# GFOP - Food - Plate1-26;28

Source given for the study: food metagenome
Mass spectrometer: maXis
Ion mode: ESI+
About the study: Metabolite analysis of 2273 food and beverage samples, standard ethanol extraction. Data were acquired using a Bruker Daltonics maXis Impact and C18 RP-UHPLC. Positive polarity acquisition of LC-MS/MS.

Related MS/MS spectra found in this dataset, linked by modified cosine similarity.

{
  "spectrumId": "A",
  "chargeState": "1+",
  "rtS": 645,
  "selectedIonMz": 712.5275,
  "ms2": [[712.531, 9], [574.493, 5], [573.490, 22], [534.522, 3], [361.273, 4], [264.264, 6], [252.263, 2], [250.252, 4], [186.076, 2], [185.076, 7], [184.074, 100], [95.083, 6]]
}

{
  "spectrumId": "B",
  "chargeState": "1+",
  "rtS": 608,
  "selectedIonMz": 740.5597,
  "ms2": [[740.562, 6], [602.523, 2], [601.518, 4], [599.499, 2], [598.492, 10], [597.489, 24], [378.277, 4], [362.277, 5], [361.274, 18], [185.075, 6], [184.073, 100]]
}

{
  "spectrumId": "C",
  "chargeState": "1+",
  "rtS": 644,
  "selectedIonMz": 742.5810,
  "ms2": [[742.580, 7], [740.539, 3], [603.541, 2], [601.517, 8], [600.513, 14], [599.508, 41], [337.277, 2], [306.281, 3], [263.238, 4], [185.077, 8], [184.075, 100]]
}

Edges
C = B +H2 (2.021)
B = A +C2H4 (28.032)

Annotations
C: Likely formula C42H80NO7P ([M+H]+, ion C42H81NO7P+). Estimated probability 0.95.
B: [M+H]+ of PC O-34:4, C42H78NO7P (rule-based lipid annotation). Only the total of carbons and double bonds is known.
A: ether phosphatidylcholine; PC O-32:4; C40H74NO7P; [M+H]+.
